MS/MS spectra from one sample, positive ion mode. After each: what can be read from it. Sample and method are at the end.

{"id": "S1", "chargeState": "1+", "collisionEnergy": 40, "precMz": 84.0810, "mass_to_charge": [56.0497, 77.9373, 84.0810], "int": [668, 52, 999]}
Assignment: Composition C5H10N+; not identified further. RT 13.2 min.
Chance of each structure for C5H9N [M+H]+: Pentanenitrile, CCCCC#N, p=6%; 2-Methylbutyronitrile, CCC(C)C#N, p=6%; not listed, p=88%
Peak formulas, by exact mass: 56.0497 C3H6N+ loss of C2H4; 84.0810 C5H10N+ (precursor)

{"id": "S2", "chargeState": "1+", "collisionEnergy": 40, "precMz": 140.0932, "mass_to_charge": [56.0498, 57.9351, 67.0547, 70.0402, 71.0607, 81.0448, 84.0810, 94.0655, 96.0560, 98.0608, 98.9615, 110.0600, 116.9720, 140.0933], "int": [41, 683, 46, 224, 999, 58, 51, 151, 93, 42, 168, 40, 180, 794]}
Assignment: Ion C5H10N5+, likely [M+H]+ of C5H9N5; structure open. Class: Organonitrogen compounds. RT 13.2 min.
Chance of each structure for C5H9N5 [M+H]+: 2-N,2-N-dimethyl-1,3,5-triazine-2,4-diamine, CN(C)c1ncnc(N)n1, p=60%; not listed, p=40%
Peak formulas, by exact mass: 56.0498 C3H6N+ loss of C2H4N4; 71.0607 C3H7N2+ loss of C2H3N3; 81.0448 C4H5N2+ loss of CH5N3; 96.0560 C4H6N3+ loss of CH4N2; 140.0933 C5H10N5+ (precursor)

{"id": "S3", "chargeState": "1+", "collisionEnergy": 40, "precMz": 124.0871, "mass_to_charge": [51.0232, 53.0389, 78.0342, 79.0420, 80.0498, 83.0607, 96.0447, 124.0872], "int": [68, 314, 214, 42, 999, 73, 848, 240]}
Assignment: Ion C6H10N3+, likely [M+H]+ of C6H9N3; structure open. RT 13.2 min.
Chance of each structure for C6H9N3 [M+H]+: benzene-1,3,5-triamine, Nc1cc(N)cc(N)c1, p=12%; 2,5-dimethylpyrimidin-4-amine, Cc1ncc(C)c(N)n1, p=5%; 2-amino-4,6-dimethylpyrimidine, Cc1cc(C)nc(N)n1, p=4%; not listed, p=79%
Peak formulas, by exact mass: 51.0232 C4H3+ loss of C2H7N3; 53.0389 C4H5+ loss of C2H5N3; 78.0342 C5H4N+ loss of CH6N2; 80.0498 C5H6N+ loss of CH4N2; 83.0607 C4H7N2+ loss of C2H3N; 124.0872 C6H10N3+ (precursor)

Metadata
Organism: Homo sapiens
Instrument: Thermo Fusion Tribrid Orbitrap
Material: feces
Extract: 80% methanol with 0.1% formic acid
Sample: treatment: defined diet; chromatography: Reversed phase; BEH C18 column (2.1 × 100 mm, 1.7 µm particle size; )
Project: Global profiling for human feces
